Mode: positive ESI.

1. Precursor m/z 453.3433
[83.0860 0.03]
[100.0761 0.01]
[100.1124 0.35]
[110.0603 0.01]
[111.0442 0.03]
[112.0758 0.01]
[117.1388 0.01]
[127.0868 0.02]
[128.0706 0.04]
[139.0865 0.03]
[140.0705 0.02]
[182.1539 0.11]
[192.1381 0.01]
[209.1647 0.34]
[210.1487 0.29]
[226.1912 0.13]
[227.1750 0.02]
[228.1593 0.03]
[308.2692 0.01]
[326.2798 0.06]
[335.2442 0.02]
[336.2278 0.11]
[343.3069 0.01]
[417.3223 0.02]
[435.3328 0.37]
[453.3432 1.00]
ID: The ion is C24H45N4O4+. Likely class: Lactams. Retention time: 281 s.
Peaks: 83.0860 C6H11+; 100.1124 C6H14N+; 111.0442 C6H7O2+; 127.0868 C6H11N2O+; 128.0706 C6H10NO2+; 139.0865 C7H11N2O+; 140.0705 C7H10NO2+; 182.1539 C11H20NO+; 209.1647 C12H21N2O+; 210.1487 C12H20NO2+; 226.1912 C12H24N3O+; 227.1750 C12H23N2O2+; 228.1593 C12H22NO3+; 326.2798 C18H36N3O2+; 335.2442 C18H31N4O2+; 336.2278 C18H30N3O3+; 417.3223 C24H41N4O2+; 435.3328 C24H43N4O3+; 453.3432 precursor

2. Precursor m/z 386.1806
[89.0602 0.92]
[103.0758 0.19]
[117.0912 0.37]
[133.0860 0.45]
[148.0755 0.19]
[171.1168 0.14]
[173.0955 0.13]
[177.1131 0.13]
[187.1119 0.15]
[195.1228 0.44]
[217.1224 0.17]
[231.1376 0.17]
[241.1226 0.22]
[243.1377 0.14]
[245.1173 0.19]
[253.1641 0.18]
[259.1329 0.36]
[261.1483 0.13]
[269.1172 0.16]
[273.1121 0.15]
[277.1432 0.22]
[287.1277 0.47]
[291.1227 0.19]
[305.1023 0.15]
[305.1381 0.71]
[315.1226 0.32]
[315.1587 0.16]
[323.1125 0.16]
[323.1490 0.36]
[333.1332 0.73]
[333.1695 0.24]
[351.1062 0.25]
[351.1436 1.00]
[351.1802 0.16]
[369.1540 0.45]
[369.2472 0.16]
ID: Ion C18H28NO8+, likely [M+NH4]+ of C18H24O8; structure open. Retention time: 283 s.
Peaks: 89.0602 C4H9O2+; 103.0758 C5H11O2+; 117.0912 C6H13O2+; 133.0860 C6H13O3+; 171.1168 C13H15+; 173.0955 C12H13O+; 177.1131 C8H17O4+; 187.1119 C13H15O+; 195.1228 C8H19O5+; 217.1224 C14H17O2+; 231.1376 C15H19O2+; 241.1226 C16H17O2+; 243.1377 C16H19O2+; 245.1173 C15H17O3+; 259.1329 C16H19O3+; 261.1483 C16H21O3+; 269.1172 C17H17O3+; 273.1121 C16H17O4+; 277.1432 C16H21O4+; 287.1277 C17H19O4+; 291.1227 C16H19O5+; 305.1023 C16H17O6+; 305.1381 C17H21O5+; 315.1226 C18H19O5+; 323.1125 C16H19O7+; 323.1490 C17H23O6+; 333.1332 C18H21O6+; 351.1436 C18H23O7+; 369.1540 C18H25O8+

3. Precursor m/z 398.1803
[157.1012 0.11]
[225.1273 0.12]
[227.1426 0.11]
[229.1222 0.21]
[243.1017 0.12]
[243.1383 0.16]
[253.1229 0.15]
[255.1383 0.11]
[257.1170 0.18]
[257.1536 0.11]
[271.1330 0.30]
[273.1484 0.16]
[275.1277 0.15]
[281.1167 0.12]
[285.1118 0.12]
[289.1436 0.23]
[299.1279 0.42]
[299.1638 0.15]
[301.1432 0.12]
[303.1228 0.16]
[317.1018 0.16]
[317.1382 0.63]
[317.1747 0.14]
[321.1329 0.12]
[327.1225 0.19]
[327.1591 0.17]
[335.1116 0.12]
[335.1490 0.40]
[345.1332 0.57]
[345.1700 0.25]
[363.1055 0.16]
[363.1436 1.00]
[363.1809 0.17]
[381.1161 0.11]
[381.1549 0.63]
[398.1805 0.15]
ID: Ion C19H28NO8+, likely [M+NH4]+ of C19H24O8; structure open. Retention time: 283 s.
Peaks: 157.1012 C12H13+; 225.1273 C16H17O+; 227.1426 C16H19O+; 229.1222 C15H17O2+; 243.1383 C16H19O2+; 253.1229 C17H17O2+; 255.1383 C17H19O2+; 257.1170 C16H17O3+; 257.1536 C17H21O2+; 271.1330 C17H19O3+; 273.1484 C17H21O3+; 275.1277 C16H19O4+; 281.1167 C18H17O3+; 285.1118 C17H17O4+; 289.1436 C17H21O4+; 299.1279 C18H19O4+; 301.1432 C18H21O4+; 303.1228 C17H19O5+; 317.1018 C17H17O6+; 317.1382 C18H21O5+; 321.1329 C17H21O6+; 327.1225 C19H19O5+; 335.1490 C18H23O6+; 345.1332 C19H21O6+; 363.1436 C19H23O7+; 381.1549 C19H25O8+; 398.1805 precursor

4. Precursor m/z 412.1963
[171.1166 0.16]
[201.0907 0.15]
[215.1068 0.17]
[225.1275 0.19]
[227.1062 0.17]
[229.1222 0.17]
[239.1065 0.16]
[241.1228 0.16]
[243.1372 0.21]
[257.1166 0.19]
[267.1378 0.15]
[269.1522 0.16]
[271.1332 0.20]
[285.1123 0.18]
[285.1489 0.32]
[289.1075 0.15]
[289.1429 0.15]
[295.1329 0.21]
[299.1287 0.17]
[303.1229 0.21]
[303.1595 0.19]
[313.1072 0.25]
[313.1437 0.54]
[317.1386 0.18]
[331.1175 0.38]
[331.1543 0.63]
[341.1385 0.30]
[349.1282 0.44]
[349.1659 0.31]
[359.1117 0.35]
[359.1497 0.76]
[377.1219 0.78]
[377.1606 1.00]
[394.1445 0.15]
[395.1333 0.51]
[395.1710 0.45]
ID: Ion C20H30NO8+, likely [M+NH4]+ of C20H26O8; structure open. Retention time: 283 s.
Peaks: 171.1166 C13H15+; 201.0907 C13H13O2+; 215.1068 C14H15O2+; 225.1275 C16H17O+; 229.1222 C15H17O2+; 243.1372 C16H19O2+; 267.1378 C18H19O2+; 271.1332 C17H19O3+; 285.1123 C17H17O4+; 285.1489 C18H21O3+; 289.1429 C17H21O4+; 295.1329 C19H19O3+; 299.1287 C18H19O4+; 303.1229 C17H19O5+; 303.1595 C18H23O4+; 313.1072 C18H17O5+; 313.1437 C19H21O4+; 317.1386 C18H21O5+; 331.1175 C18H19O6+; 331.1543 C19H23O5+; 341.1385 C20H21O5+; 349.1282 C18H21O7+; 349.1659 C19H25O6+; 359.1497 C20H23O6+; 377.1606 C20H25O7+; 395.1710 C20H27O8+

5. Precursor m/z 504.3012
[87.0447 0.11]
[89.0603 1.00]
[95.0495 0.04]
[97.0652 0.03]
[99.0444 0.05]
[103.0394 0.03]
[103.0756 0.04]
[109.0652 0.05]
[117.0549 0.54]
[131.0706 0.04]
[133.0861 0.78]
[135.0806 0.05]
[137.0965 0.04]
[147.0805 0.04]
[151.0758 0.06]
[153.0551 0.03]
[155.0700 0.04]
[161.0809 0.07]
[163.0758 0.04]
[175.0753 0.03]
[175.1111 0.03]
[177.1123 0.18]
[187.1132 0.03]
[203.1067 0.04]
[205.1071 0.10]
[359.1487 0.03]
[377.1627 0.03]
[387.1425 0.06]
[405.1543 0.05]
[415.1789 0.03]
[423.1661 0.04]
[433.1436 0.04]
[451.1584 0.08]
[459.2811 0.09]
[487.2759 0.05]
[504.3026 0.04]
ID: Ion C21H46NO12+, likely [M+NH4]+ of C21H42O12; structure open. Likely class: Carboxylic acids and derivatives. Retention time: 284 s.
Peaks: 87.0447 C4H7O2+; 89.0603 C4H9O2+; 99.0444 C5H7O2+; 109.0652 C7H9O+; 117.0549 C5H9O3+; 133.0861 C6H13O3+; 135.0806 C9H11O+; 147.0805 C10H11O+; 151.0758 C9H11O2+; 161.0809 C7H13O4+; 163.0758 C10H11O2+; 177.1123 C8H17O4+; 205.1071 C9H17O5+; 459.2811 C20H43O11+; 487.2759 C21H43O12+; 504.3026 precursor
Ranked candidates for C21H42O12 [M+NH4]+: O=C(O)CCOCCOCCOCCOCCOCCOCCOCCOCCOCCO: 0.14; COC(=O)COCCOCCOCCOCCOCCOCCOCCOCCOCCO: 0.07; none of these: 0.79

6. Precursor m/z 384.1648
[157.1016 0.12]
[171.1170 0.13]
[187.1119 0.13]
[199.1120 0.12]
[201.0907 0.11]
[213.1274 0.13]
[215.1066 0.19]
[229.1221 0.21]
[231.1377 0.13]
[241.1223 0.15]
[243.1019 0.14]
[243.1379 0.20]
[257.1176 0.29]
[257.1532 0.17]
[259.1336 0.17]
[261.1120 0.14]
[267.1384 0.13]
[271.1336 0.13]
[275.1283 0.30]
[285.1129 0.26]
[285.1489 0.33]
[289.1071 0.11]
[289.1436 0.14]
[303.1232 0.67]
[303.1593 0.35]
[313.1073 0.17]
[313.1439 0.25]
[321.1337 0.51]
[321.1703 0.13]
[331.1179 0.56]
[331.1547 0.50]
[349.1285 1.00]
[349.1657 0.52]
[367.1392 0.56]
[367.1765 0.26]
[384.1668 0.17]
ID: Ion C18H26NO8+, likely [M+NH4]+ of C18H22O8; structure open. Retention time: 284 s.
Peaks: 157.1016 C12H13+; 171.1170 C13H15+; 187.1119 C13H15O+; 199.1120 C14H15O+; 201.0907 C13H13O2+; 213.1274 C15H17O+; 215.1066 C14H15O2+; 229.1221 C15H17O2+; 231.1377 C15H19O2+; 241.1223 C16H17O2+; 243.1019 C15H15O3+; 243.1379 C16H19O2+; 257.1176 C16H17O3+; 257.1532 C17H21O2+; 259.1336 C16H19O3+; 261.1120 C15H17O4+; 271.1336 C17H19O3+; 275.1283 C16H19O4+; 285.1129 C17H17O4+; 289.1071 C16H17O5+; 289.1436 C17H21O4+; 303.1232 C17H19O5+; 313.1073 C18H17O5+; 321.1337 C17H21O6+; 331.1179 C18H19O6+; 349.1285 C18H21O7+; 367.1392 C18H23O8+; 384.1668 precursor

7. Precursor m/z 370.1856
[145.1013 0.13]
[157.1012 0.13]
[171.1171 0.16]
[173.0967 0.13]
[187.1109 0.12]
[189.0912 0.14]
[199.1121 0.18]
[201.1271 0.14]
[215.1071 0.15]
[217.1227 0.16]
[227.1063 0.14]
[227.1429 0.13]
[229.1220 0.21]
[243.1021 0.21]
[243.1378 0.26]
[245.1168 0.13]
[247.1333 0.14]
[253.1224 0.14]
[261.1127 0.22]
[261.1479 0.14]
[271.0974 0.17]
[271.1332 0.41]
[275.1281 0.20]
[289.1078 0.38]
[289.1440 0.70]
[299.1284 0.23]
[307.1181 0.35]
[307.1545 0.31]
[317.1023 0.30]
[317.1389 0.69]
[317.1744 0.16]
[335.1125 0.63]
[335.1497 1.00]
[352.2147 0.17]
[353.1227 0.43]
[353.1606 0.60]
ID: Ion C18H28NO7+, likely [M+NH4]+ of C18H24O7; structure open. Retention time: 285 s.
Peaks: 145.1013 C11H13+; 157.1012 C12H13+; 171.1171 C13H15+; 173.0967 C12H13O+; 189.0912 C12H13O2+; 199.1121 C14H15O+; 201.1271 C14H17O+; 217.1227 C14H17O2+; 227.1063 C15H15O2+; 227.1429 C16H19O+; 229.1220 C15H17O2+; 243.1021 C15H15O3+; 243.1378 C16H19O2+; 245.1168 C15H17O3+; 247.1333 C15H19O3+; 253.1224 C17H17O2+; 261.1127 C15H17O4+; 261.1479 C16H21O3+; 271.0974 C16H15O4+; 271.1332 C17H19O3+; 275.1281 C16H19O4+; 289.1078 C16H17O5+; 289.1440 C17H21O4+; 299.1284 C18H19O4+; 307.1181 C16H19O6+; 307.1545 C17H23O5+; 317.1389 C18H21O5+; 335.1497 C18H23O6+; 353.1606 C18H25O7+

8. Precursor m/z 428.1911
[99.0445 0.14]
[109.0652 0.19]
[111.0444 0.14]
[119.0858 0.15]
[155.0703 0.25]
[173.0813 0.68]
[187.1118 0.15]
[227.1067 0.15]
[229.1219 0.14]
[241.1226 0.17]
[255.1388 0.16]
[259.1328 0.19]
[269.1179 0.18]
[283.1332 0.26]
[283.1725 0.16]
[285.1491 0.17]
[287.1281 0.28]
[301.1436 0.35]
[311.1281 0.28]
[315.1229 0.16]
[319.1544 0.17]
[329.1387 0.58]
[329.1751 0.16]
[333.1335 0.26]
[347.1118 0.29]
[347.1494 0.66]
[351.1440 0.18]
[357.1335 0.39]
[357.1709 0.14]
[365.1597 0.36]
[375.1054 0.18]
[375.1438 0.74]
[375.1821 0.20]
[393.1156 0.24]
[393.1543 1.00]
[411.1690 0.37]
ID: Ion C20H30NO9+, likely [M+NH4]+ of C20H26O9; structure open. Retention time: 286 s.
Peaks: 99.0445 C5H7O2+; 109.0652 C7H9O+; 111.0444 C6H7O2+; 119.0858 C9H11+; 155.0703 C8H11O3+; 173.0813 C8H13O4+; 187.1118 C13H15O+; 227.1067 C15H15O2+; 229.1219 C15H17O2+; 255.1388 C17H19O2+; 259.1328 C16H19O3+; 269.1179 C17H17O3+; 283.1332 C18H19O3+; 285.1491 C18H21O3+; 287.1281 C17H19O4+; 301.1436 C18H21O4+; 311.1281 C19H19O4+; 315.1229 C18H19O5+; 319.1544 C18H23O5+; 329.1387 C19H21O5+; 333.1335 C18H21O6+; 347.1494 C19H23O6+; 351.1440 C18H23O7+; 357.1335 C20H21O6+; 365.1597 C19H25O7+; 375.1438 C20H23O7+; 393.1543 C20H25O8+

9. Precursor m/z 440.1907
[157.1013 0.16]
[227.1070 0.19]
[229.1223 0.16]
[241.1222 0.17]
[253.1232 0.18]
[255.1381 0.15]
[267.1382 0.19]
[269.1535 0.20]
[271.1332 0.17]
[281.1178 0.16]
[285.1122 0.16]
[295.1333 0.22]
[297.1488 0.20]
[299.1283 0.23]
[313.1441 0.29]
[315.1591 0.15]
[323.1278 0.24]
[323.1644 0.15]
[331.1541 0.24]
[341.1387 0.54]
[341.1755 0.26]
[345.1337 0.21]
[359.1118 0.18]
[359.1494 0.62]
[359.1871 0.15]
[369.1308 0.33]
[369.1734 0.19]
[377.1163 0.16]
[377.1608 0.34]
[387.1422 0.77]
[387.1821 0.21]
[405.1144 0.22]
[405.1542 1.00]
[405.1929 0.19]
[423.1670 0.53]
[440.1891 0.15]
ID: Ion C21H30NO9+, likely [M+NH4]+ of C21H26O9; structure open. Retention time: 286 s.
Peaks: 157.1013 C12H13+; 227.1070 C15H15O2+; 229.1223 C15H17O2+; 241.1222 C16H17O2+; 255.1381 C17H19O2+; 267.1382 C18H19O2+; 269.1535 C18H21O2+; 271.1332 C17H19O3+; 281.1178 C18H17O3+; 295.1333 C19H19O3+; 297.1488 C19H21O3+; 299.1283 C18H19O4+; 313.1441 C19H21O4+; 315.1591 C19H23O4+; 323.1278 C20H19O4+; 331.1541 C19H23O5+; 341.1387 C20H21O5+; 345.1337 C19H21O6+; 359.1494 C20H23O6+; 377.1608 C20H25O7+; 405.1542 C21H25O8+; 440.1891 precursor

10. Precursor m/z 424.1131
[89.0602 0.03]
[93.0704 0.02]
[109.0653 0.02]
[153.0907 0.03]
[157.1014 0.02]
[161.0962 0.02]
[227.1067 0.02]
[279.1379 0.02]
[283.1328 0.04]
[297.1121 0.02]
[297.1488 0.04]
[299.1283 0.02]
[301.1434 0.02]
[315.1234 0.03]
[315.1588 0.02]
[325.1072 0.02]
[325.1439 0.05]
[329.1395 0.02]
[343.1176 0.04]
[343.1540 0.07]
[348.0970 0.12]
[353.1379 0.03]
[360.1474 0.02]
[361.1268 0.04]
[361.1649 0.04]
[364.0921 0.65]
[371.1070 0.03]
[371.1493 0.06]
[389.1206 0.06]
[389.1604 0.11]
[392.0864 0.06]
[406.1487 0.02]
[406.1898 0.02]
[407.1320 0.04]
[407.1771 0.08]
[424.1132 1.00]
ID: Not annotated. Retention time: 286 s.

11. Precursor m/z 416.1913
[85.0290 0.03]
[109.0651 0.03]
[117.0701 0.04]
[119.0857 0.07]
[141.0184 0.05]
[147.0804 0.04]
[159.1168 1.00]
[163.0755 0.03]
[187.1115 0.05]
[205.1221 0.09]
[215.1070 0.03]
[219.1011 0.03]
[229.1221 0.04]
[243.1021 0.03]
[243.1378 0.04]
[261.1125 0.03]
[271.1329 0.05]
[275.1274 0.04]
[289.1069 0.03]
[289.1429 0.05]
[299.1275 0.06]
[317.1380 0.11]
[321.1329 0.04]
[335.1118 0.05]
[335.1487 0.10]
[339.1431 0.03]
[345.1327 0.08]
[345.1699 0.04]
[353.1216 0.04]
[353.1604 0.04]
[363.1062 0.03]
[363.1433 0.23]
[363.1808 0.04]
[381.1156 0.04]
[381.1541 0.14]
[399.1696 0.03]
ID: Ion C19H30NO9+, likely [M+NH4]+ of C19H26O9; structure open. Retention time: 287 s.
Peaks: 117.0701 C9H9+; 119.0857 C9H11+; 141.0184 C6H5O4+; 147.0804 C10H11O+; 159.1168 C12H15+; 187.1115 C13H15O+; 205.1221 C13H17O2+; 271.1329 C17H19O3+; 289.1429 C17H21O4+; 299.1275 C18H19O4+; 317.1380 C18H21O5+; 335.1487 C18H23O6+; 345.1327 C19H21O6+; 353.1604 C18H25O7+; 363.1433 C19H23O7+; 381.1541 C19H25O8+

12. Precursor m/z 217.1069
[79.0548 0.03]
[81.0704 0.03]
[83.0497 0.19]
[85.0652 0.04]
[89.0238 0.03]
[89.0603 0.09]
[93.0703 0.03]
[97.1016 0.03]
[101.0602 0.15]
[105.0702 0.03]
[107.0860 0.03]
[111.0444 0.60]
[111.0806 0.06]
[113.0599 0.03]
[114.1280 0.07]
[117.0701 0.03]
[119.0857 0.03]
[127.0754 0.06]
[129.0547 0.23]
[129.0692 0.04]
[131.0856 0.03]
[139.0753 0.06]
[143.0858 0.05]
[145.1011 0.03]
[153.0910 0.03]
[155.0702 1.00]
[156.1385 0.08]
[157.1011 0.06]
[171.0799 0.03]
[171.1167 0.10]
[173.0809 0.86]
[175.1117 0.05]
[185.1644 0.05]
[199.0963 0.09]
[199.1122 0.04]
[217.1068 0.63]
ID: The ion is C10H17O5+. Retention time: 287 s.
Peaks: 83.0497 C5H7O+; 85.0652 C5H9O+; 89.0603 C4H9O2+; 101.0602 C5H9O2+; 111.0444 C6H7O2+; 111.0806 C7H11O+; 127.0754 C7H11O2+; 129.0547 C6H9O3+; 139.0753 C8H11O2+; 155.0702 C8H11O3+; 173.0809 C8H13O4+; 199.0963 C10H15O4+; 217.1068 precursor

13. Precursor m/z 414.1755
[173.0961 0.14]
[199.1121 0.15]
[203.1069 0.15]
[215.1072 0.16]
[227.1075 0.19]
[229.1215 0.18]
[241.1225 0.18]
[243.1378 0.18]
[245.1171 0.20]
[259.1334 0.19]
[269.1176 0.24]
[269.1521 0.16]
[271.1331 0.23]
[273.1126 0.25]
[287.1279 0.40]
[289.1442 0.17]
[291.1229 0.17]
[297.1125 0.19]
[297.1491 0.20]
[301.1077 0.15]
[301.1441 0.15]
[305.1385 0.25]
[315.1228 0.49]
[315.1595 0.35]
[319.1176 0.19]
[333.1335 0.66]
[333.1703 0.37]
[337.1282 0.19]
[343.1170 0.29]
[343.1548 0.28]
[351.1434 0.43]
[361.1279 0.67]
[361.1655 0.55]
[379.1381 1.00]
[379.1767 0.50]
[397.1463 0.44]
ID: Ion C19H28NO9+, likely [M+NH4]+ of C19H24O9; structure open. Retention time: 287 s.
Peaks: 173.0961 C12H13O+; 199.1121 C14H15O+; 203.1069 C13H15O2+; 215.1072 C14H15O2+; 227.1075 C15H15O2+; 241.1225 C16H17O2+; 243.1378 C16H19O2+; 245.1171 C15H17O3+; 259.1334 C16H19O3+; 269.1176 C17H17O3+; 271.1331 C17H19O3+; 273.1126 C16H17O4+; 287.1279 C17H19O4+; 289.1442 C17H21O4+; 291.1229 C16H19O5+; 297.1125 C18H17O4+; 301.1077 C17H17O5+; 301.1441 C18H21O4+; 305.1385 C17H21O5+; 315.1228 C18H19O5+; 319.1176 C17H19O6+; 333.1335 C18H21O6+; 337.1282 C17H21O7+; 343.1170 C19H19O6+; 351.1434 C18H23O7+; 361.1279 C19H21O7+; 379.1381 C19H23O8+

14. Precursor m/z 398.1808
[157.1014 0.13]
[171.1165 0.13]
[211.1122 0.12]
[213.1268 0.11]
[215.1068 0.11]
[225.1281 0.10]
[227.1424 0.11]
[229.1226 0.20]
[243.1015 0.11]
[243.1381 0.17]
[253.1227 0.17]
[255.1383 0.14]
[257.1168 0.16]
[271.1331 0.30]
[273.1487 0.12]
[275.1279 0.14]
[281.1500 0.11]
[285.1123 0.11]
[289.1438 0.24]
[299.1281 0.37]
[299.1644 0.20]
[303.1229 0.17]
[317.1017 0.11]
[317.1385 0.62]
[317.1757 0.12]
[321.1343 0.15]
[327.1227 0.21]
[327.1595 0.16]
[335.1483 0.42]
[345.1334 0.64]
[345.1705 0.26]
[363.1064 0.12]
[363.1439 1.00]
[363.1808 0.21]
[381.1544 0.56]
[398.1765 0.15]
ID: The ion is C19H28NO8+. Retention time: 289 s.
Peaks: 157.1014 C12H13+; 171.1165 C13H15+; 211.1122 C15H15O+; 213.1268 C15H17O+; 215.1068 C14H15O2+; 225.1281 C16H17O+; 227.1424 C16H19O+; 229.1226 C15H17O2+; 243.1381 C16H19O2+; 253.1227 C17H17O2+; 255.1383 C17H19O2+; 257.1168 C16H17O3+; 271.1331 C17H19O3+; 273.1487 C17H21O3+; 275.1279 C16H19O4+; 285.1123 C17H17O4+; 289.1438 C17H21O4+; 299.1281 C18H19O4+; 303.1229 C17H19O5+; 317.1017 C17H17O6+; 317.1385 C18H21O5+; 321.1343 C17H21O6+; 327.1227 C19H19O5+; 345.1334 C19H21O6+; 363.1439 C19H23O7+; 381.1544 C19H25O8+

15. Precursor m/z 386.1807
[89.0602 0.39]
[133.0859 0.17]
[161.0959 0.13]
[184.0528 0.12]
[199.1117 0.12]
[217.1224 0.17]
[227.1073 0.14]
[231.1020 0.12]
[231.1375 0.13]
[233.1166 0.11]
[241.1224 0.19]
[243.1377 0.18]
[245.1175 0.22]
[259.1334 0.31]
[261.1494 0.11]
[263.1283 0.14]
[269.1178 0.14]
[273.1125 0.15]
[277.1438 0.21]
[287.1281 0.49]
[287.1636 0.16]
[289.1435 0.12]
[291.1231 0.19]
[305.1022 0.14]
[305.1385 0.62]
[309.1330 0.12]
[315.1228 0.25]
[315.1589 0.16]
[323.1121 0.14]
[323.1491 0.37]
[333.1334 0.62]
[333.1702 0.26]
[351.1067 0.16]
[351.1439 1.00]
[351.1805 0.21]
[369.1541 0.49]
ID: Ion C18H28NO8+, likely [M+NH4]+ of C18H24O8; structure open. Retention time: 289 s.
Peaks: 89.0602 C4H9O2+; 133.0859 C6H13O3+; 161.0959 C11H13O+; 184.0528 C12H8O2+•; 199.1117 C14H15O+; 217.1224 C14H17O2+; 227.1073 C15H15O2+; 231.1375 C15H19O2+; 233.1166 C14H17O3+; 241.1224 C16H17O2+; 243.1377 C16H19O2+; 245.1175 C15H17O3+; 259.1334 C16H19O3+; 261.1494 C16H21O3+; 263.1283 C15H19O4+; 269.1178 C17H17O3+; 273.1125 C16H17O4+; 277.1438 C16H21O4+; 287.1281 C17H19O4+; 289.1435 C17H21O4+; 291.1231 C16H19O5+; 305.1022 C16H17O6+; 305.1385 C17H21O5+; 309.1330 C16H21O6+; 315.1228 C18H19O5+; 323.1121 C16H19O7+; 323.1491 C17H23O6+; 333.1334 C18H21O6+; 351.1439 C18H23O7+; 369.1541 C18H25O8+

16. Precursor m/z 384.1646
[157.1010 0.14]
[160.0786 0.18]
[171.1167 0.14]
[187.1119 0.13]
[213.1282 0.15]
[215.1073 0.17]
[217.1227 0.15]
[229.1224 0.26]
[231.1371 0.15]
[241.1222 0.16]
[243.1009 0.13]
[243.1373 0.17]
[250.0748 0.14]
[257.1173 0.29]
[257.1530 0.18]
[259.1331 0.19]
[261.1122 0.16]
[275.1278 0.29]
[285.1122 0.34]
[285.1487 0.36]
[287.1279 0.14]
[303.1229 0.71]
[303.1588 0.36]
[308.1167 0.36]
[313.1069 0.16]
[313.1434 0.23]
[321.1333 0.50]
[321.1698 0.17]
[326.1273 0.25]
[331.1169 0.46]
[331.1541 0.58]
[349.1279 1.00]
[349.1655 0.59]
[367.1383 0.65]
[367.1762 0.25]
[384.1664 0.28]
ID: Ion C18H26NO8+, likely [M+NH4]+ of C18H22O8; structure open. Retention time: 290 s.
Peaks: 157.1010 C12H13+; 171.1167 C13H15+; 187.1119 C13H15O+; 213.1282 C15H17O+; 215.1073 C14H15O2+; 217.1227 C14H17O2+; 229.1224 C15H17O2+; 241.1222 C16H17O2+; 243.1009 C15H15O3+; 243.1373 C16H19O2+; 257.1173 C16H17O3+; 257.1530 C17H21O2+; 259.1331 C16H19O3+; 261.1122 C15H17O4+; 275.1278 C16H19O4+; 285.1122 C17H17O4+; 287.1279 C17H19O4+; 303.1229 C17H19O5+; 313.1069 C18H17O5+; 321.1333 C17H21O6+; 349.1279 C18H21O7+; 367.1383 C18H23O8+; 384.1664 precursor

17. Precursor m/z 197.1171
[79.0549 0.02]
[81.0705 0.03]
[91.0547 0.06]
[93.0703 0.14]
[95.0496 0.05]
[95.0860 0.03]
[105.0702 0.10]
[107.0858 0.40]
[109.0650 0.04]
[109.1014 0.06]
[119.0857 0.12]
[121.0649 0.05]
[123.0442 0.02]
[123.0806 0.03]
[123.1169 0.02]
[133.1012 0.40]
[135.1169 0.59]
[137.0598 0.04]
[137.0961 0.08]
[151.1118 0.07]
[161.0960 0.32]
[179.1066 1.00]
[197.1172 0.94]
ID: Neutral formula C11H16O3 ([M+H]+); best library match Loliolide, SMILES CC1(C)CC(O)CC2(C)OC(=O)C=C12. Regioisomers cannot be ruled out by MS2. (Benzofurans). Retention time: 290 s.
Peaks: 79.0549 C6H7+; 81.0705 C6H9+; 91.0547 C7H7+; 93.0703 C7H9+; 95.0496 C6H7O+; 95.0860 C7H11+; 105.0702 C8H9+; 107.0858 C8H11+; 109.0650 C7H9O+; 109.1014 C8H13+; 119.0857 C9H11+; 121.0649 C8H9O+; 123.0442 C7H7O2+; 123.0806 C8H11O+; 123.1169 C9H15+; 133.1012 C10H13+; 135.1169 C10H15+; 137.0598 C8H9O2+; 137.0961 C9H13O+; 151.1118 C10H15O+; 161.0960 C11H13O+; 179.1066 C11H15O2+; 197.1172 precursor

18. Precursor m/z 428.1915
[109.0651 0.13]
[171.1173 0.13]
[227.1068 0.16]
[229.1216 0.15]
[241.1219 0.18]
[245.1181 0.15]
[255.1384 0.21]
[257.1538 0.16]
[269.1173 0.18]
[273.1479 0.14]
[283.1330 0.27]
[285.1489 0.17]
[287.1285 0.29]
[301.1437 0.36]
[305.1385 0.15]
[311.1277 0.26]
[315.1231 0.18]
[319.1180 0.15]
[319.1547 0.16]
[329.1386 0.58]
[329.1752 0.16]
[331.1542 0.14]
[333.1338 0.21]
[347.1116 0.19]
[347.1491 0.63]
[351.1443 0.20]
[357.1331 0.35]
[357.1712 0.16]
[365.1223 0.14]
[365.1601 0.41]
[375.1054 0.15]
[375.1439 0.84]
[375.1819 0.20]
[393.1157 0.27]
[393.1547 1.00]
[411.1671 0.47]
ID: Ion C20H30NO9+, likely [M+NH4]+ of C20H26O9; structure open. Retention time: 291 s.
Peaks: 109.0651 C7H9O+; 171.1173 C13H15+; 227.1068 C15H15O2+; 245.1181 C15H17O3+; 255.1384 C17H19O2+; 257.1538 C17H21O2+; 269.1173 C17H17O3+; 273.1479 C17H21O3+; 283.1330 C18H19O3+; 285.1489 C18H21O3+; 287.1285 C17H19O4+; 301.1437 C18H21O4+; 305.1385 C17H21O5+; 311.1277 C19H19O4+; 315.1231 C18H19O5+; 319.1180 C17H19O6+; 319.1547 C18H23O5+; 329.1386 C19H21O5+; 331.1542 C19H23O5+; 333.1338 C18H21O6+; 347.1491 C19H23O6+; 351.1443 C18H23O7+; 357.1331 C20H21O6+; 365.1601 C19H25O7+; 375.1439 C20H23O7+; 393.1547 C20H25O8+

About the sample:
Source given for the study: environmental samples
Acquired on: Q Exactive
Setting: nearshore
Method: C18 reverse phase, Q Exactive
Extract: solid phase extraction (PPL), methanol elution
Depth (m): 10
Material: seawater dissolved organic matter
Project: DOM samples from Aruba 2019
